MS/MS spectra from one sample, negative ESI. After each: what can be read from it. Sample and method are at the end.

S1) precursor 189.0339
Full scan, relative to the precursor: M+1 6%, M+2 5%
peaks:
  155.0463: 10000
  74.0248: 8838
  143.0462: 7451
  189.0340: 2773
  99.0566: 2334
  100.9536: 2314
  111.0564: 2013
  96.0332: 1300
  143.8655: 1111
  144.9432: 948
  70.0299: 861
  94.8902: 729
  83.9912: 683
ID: C6H9N2O3S-; most likely C6H10N2O3S as [M-H]-. No structure assigned. Likely class: Carboxylic acids and derivatives. RT = 5.8 min Collision energy 57.
Structure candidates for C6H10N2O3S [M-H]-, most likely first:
2-[[(4R)-1,3-thiazolidine-4-carbonyl]amino]acetic acid, O=C(O)CNC(=O)C1CSCN1 (in silico): 0.23
other: 0.77
Peak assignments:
70.0299 C3H4NO-
74.0248 C2H4NO2-
83.9912 C3H2NS-
96.0332 C4H4N2O-•
99.0566 C4H7N2O-
111.0564 C5H7N2O-
143.0462 C5H7N2O3-
155.0463 C6H7N2O3-
189.0340 C6H9N2O3S- precursor

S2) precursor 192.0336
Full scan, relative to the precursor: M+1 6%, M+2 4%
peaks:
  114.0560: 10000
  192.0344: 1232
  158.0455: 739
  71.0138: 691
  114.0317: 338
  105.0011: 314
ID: C6H10NO4S-; most likely C6H11NO4S as [M-H]-. No structure assigned. Likely class: Carboxylic acids and derivatives. RT = 5.8 min Collision energy 57.
Structure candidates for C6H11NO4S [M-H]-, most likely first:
2-(1-carboxyethylamino)-3-sulfanylpropanoic acid, CC(NC(CS)C(=O)O)C(=O)O: 0.16
2-(2-sulfanylethylamino)butanedioic acid, O=C(O)CC(NCCS)C(=O)O: 0.05
other: 0.79
Peak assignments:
71.0138 C3H3O2-
114.0560 C5H8NO2-
158.0455 C6H8NO4-
192.0344 C6H10NO4S- precursor

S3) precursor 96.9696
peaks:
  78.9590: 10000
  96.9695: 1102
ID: The ion is H2O4P-. Possibly formed in the source. RT = 5.8 min Collision energy 57.
Peak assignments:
78.9590 O3P-
96.9695 H2O4P- precursor

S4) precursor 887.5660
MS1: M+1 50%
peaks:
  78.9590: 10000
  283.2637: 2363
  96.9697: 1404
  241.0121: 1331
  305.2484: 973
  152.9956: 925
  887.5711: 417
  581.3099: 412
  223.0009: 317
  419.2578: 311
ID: PI 18:0_20:3, C47H85O13P, [M-H]-; phosphatidylinositol by its class-specific fragments. RT = 5.9 min Collision energy 57.
Peak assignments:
78.9590 O3P-
96.9697 H2O4P-
152.9956 C3H6O5P-
241.0121 C6H10O8P-
283.2637 C18H35O2-
305.2484 C20H33O2-
581.3099 C27H50O11P-
887.5711 C47H84O13P- precursor

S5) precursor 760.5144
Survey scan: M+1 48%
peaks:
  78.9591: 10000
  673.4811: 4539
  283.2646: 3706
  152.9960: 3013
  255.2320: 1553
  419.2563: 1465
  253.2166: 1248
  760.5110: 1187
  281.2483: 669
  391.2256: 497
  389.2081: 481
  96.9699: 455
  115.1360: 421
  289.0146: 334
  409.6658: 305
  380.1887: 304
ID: Lipid: PS 34:1 (C40H76NO10P, [M-H]-). RT = 5.9 min Collision energy 57.
Peak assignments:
78.9591 O3P-
96.9699 H2O4P-
152.9960 C3H6O5P-
253.2166 C16H29O2-
255.2320 C16H31O2-
281.2483 C18H33O2-
283.2646 C18H35O2-
391.2256 C19H36O6P-
419.2563 C21H40O6P-
673.4811 C37H70O8P-
760.5110 C40H75NO10P- precursor

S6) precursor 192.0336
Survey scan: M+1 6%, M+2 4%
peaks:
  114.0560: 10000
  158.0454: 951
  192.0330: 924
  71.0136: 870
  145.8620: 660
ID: C6H10NO4S-; most likely C6H11NO4S as [M-H]-. No structure assigned. Likely class: Carboxylic acids and derivatives. RT = 5.9 min Collision energy 57.
Structure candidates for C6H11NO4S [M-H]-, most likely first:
2-(1-carboxyethylamino)-3-sulfanylpropanoic acid, CC(NC(CS)C(=O)O)C(=O)O: 0.16
2-(2-sulfanylethylamino)butanedioic acid, O=C(O)CC(NCCS)C(=O)O: 0.05
other: 0.79
Peak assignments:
71.0136 C3H3O2-
114.0560 C5H8NO2-
158.0454 C6H8NO4-
192.0330 C6H10NO4S- precursor

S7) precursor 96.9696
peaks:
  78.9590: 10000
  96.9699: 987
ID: The ion is H2O4P-. Possibly formed in the source. RT = 5.9 min Collision energy 57.
Peak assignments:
78.9590 O3P-
96.9699 H2O4P- precursor

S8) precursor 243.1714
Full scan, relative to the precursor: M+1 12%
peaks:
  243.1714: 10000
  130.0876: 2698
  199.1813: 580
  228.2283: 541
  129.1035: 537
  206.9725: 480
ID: C12H23N2O3-; most likely C12H24N2O3 as [M-H]-. No structure assigned. Likely class: Carboxylic acids and derivatives. RT = 5.9 min Collision energy 57.
Structure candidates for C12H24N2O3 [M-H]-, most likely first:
H-Leu-Ile-OH, CCC(C)C(NC(=O)C(N)CC(C)C)C(=O)O: 0.24
N-(6-aminohexanoyl)-6-aminohexanoic acid, NCCCCCC(=O)NCCCCCC(=O)O: 0.09
6-[[2-(tert-butylamino)acetyl]amino]hexanoic acid, CC(C)(C)NCC(=O)NCCCCCC(=O)O: 0.04
H-Ile-Leu-OH, CCC(C)C(N)C(=O)NC(CC(C)C)C(=O)O: 0.03
CCC(C)C(NC(=O)C(NC)C(C)C)C(=O)O (in silico): 0.03
other: 0.57
Peak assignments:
129.1035 C6H13N2O-
130.0876 C6H12NO2-
199.1813 C11H23N2O-
243.1714 C12H23N2O3- precursor

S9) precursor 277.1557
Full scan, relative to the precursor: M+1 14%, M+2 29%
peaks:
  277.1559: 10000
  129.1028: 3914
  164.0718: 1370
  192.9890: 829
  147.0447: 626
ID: [M-H]- of C15H22N2O3: H-Ile-Phe, CCC(C)C(N)C(=O)NC(Cc1ccccc1)C(=O)O, or an isomer much like it. Likely class: Carboxylic acids and derivatives. RT = 6.1 min Collision energy 57.
Peak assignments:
129.1028 C6H13N2O-
147.0447 C9H7O2-
164.0718 C9H10NO2-
277.1559 C15H21N2O3- precursor

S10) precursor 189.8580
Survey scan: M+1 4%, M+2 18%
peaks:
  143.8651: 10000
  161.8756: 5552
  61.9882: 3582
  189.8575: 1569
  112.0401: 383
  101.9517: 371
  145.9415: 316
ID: Unassigned. RT = 6.1 min Collision energy 57.

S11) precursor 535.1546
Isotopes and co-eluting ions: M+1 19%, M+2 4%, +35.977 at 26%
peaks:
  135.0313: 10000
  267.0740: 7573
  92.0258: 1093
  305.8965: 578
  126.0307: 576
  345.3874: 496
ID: The ion is C20H23N8O10-. Likely class: Purine nucleosides. RT = 6.2 min Collision energy 57.
Peak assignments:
92.0258 C4H2N3-
126.0307 C4H4N3O2-
135.0313 C5H3N4O-

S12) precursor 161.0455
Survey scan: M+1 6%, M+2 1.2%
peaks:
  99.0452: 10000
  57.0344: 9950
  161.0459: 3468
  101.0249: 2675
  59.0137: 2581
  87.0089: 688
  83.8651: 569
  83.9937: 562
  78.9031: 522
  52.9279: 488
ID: The ion is C6H9O5-. Likely class: Fatty Acyls. RT = 6.3 min Collision energy 57.
Peak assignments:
57.0344 C3H5O-
59.0137 C2H3O2-
87.0089 C3H3O3-
99.0452 C5H7O2-
101.0249 C4H5O3-
161.0459 C6H9O5- precursor

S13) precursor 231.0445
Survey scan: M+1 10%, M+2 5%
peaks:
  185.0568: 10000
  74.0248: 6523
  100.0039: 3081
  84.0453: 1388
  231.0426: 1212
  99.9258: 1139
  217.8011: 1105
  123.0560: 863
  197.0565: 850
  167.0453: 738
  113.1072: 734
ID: The ion is C8H11N2O4S-. RT = 6.3 min Collision energy 57.
Peak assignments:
74.0248 C2H4NO2-
84.0453 C4H6NO-
100.0039 C3H2NO3-
123.0560 C6H7N2O-
167.0453 C7H7N2O3-
185.0568 C7H9N2O4-
197.0565 C8H9N2O4-
231.0426 C8H11N2O4S- precursor

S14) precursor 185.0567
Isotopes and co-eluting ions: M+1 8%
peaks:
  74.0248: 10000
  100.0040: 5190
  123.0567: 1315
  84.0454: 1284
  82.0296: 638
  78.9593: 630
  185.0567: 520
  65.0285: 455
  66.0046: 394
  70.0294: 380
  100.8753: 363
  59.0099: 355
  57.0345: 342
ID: The ion is C7H9N2O4-. Possibly formed in the source. RT = 6.3 min Collision energy 57.
Peak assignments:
74.0248 C2H4NO2-
82.0296 C4H4NO-
84.0454 C4H6NO-
100.0040 C3H2NO3-
123.0567 C6H7N2O-
185.0567 C7H9N2O4- precursor

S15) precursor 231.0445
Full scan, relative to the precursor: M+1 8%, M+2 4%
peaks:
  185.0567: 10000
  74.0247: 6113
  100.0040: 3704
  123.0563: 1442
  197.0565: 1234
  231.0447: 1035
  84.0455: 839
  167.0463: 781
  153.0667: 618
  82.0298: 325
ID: The ion is C8H11N2O4S-. Likely class: Carboxylic acids and derivatives. RT = 6.3 min Collision energy 57.
Peak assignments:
74.0247 C2H4NO2-
84.0455 C4H6NO-
100.0040 C3H2NO3-
123.0563 C6H7N2O-
153.0667 C7H9N2O2-
167.0463 C7H7N2O3-
185.0567 C7H9N2O4-
197.0565 C8H9N2O4-
231.0447 C8H11N2O4S- precursor

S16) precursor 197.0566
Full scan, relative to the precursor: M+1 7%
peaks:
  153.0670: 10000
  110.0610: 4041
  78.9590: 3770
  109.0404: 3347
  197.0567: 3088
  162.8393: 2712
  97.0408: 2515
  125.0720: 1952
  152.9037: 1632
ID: C8H9N2O4-; most likely C8H10N2O4 as [M-H]-. No structure assigned. RT = 6.3 min Collision energy 57.
Structure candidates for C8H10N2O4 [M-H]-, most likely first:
O=C(O)C1CCC2C(=O)NCC(=O)N12: 0.11
Clavaminic acid, NCC=C1OC2CC(=O)N2C1C(=O)O: 0.09
2,6-diisocyanatohexanoic acid, O=C=NCCCCC(N=C=O)C(=O)O: 0.08
other: 0.72
Peak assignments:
97.0408 C4H5N2O-
109.0404 C5H5N2O-
110.0610 C6H8NO-
125.0720 C6H9N2O-
153.0670 C7H9N2O2-
197.0567 C8H9N2O4- precursor

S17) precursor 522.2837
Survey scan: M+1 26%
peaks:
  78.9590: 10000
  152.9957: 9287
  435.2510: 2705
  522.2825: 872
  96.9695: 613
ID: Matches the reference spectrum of LPS 18:1: C24H46NO9P, ion [M-H]-. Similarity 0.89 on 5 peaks. RT = 6.4 min Collision energy 57.
Peak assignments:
78.9590 O3P-
96.9695 H2O4P-
152.9957 C3H6O5P-
522.2825 C24H45NO9P- precursor

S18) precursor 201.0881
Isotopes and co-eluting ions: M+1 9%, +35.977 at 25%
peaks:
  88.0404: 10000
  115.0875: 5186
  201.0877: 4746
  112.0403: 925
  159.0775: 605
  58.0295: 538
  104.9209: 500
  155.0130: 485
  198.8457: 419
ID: The ion is C8H13N2O4-. Likely class: Carboxylic acids and derivatives. RT = 6.4 min Collision energy 57.
Peak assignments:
58.0295 C2H4NO-
88.0404 C3H6NO2-
112.0403 C5H6NO2-
115.0875 C5H11N2O-
159.0775 C6H11N2O3-
201.0877 C8H13N2O4- precursor

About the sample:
Source: Homo sapiens
Acquired on: Thermo Q Exactive HF hybrid Orbitrap
Preparation in this study: Cells washed in PBS, scraped, extracted in ice-cold methanol with internal lipid standards; HILIC metabolomics and lipidomics on Q Exactive HF, positive and negative mode separately, full MS-ddMS2.
Time: 4 days
Treatment: mock infection (DMEM only)
Material: A549 cells
Strain: A549
Run details: genotype: Human
Project: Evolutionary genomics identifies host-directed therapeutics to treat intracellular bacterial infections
